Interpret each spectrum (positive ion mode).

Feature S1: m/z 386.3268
strong (>30%): 85.0285 [C4H5O2+] 386.3271 [C22H44NO4+ precursor]
medium (5-30%): 327.2530 [C19H35O4+ (loss of C3H9N)] 144.1014 [C7H14NO2+]
weak (<5%): 86.0321 123.1180 328.2585 151.1479 95.0861 111.1171 81.0698
What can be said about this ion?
[M+H]+ of CAR 15:0, C22H43NO4 (rule-based lipid annotation). Retention 6.5 min.

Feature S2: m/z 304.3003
strong (>30%): 91.0541 [C7H7+] 212.2372 [C14H30N+ (loss of C7H8)] 304.2999 [C21H38N+ precursor]
medium (5-30%): 213.2402 92.0580 302.3050
weak (<5%): 133.1019 214.2424 157.0197
Which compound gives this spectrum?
Benzododecinium, CCCCCCCCCCCC[N+](C)(C)Cc1ccccc1 or a close isomer (C21H38N, [M]+). Class: Benzene and substituted derivatives. Retention 6.6 min.
Ranked candidates for C21H38N [M]+: 95% Benzododecinium, CCCCCCCCCCCC[N+](C)(C)Cc1ccccc1 | 5% other

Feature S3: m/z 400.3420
strong (>30%): 85.0285 [C4H5O2+] 400.3421 [C23H46NO4+ precursor]
medium (5-30%): 341.2691 [C20H37O4+ (loss of C3H9N)] 379.3116 144.1014 [C7H14NO2+] 126.0200 161.1333 [C12H17+] 380.3160
weak (<5%): 145.1014 [C11H13+] 189.1639 [C14H21+] 149.1349 123.1160 273.2203 175.1472 173.1361 189.1221
What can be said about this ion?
acylcarnitine; CAR 16:0; C23H45NO4; [M+H]+. Retention 6.8 min.

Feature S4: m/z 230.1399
strong (>30%): 230.1398 [C12H16N5+ precursor] 124.0869 [C6H10N3+] 148.0865 [C8H10N3+ (loss of C4H6N2)]
medium (5-30%): 107.0607 [C6H7N2+] 118.9666 149.0815 [C7H9N4+ (loss of C5H7N)] 189.1136 [C10H13N4+ (loss of C2H3N)] 116.9514 128.9628 117.9599 66.0339 [C4H4N+] 125.0898 172.0874 [C10H10N3+ (loss of C2H6N2)]
weak (<5%): 100.9593 129.9622 213.1093 173.0935 214.1030
What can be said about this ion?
Ion formula C12H16N5+; adduct and structure open. Class: Diazines. Retention 12.2 min.

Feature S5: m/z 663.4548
strong (>30%): 495.2659 [C30H40O4P+] 551.3294 [C34H48O4P+] 496.2713 607.3895 [C38H56O4P+ (loss of C4H8)]
medium (5-30%): 439.2052 552.3326 663.4504 [C42H64O4P+ precursor] 608.3978 [C38H57O4P+•] 440.2085 383.1440 497.2726
weak (<5%): 553.3324 441.2141 179.0705 123.0415 384.1428 109.1003 325.1518
Which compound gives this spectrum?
C42H63O4P, seen as [M+H]+. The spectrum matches Tris(2,4-di-tert-butylphenyl)phosphate, CC(C)(C)c1ccc(OP(=O)(Oc2ccc(C(C)(C)C)cc2C(C)(C)C)Oc2ccc(C(C)(C)C)cc2C(C)(C)C)c(C(C)(C)C)c1 (MSI level 2). Belongs to Organic acids and derivatives > Organic phosphoric acids and derivatives. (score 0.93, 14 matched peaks). Retention 11.4 min.

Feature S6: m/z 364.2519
strong (>30%): 126.0219 [C2H8NO3S+]
medium (5-30%): 109.1013 [C8H13+] 95.0857 [C7H11+] 81.0692 [C6H9+] 123.1170 [C9H15+] 108.0106 [C2H6NO2S+] 83.0858 [C6H11+]
weak (<5%): 127.0253 128.0201 67.0548 165.1664 221.2247 82.0740 151.1467
What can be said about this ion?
[M+H]+ of Tau-C16:0 (C18H37NO4S); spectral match. CCCCCCCCCCCCCCCC(=O)NCCS(=O)(=O)O Chain isomers are possible. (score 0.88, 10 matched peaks). Retention 7.0 min.

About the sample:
Organism: Acinonyx jubatus
Instrument: maXis
Preparation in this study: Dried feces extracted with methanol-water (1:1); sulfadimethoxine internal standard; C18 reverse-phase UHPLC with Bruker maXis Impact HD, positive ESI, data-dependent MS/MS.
Material: feces
Health: healthy
Treatment: original diet (Special Beef)
Method: C18 positive ESI maXis
Project: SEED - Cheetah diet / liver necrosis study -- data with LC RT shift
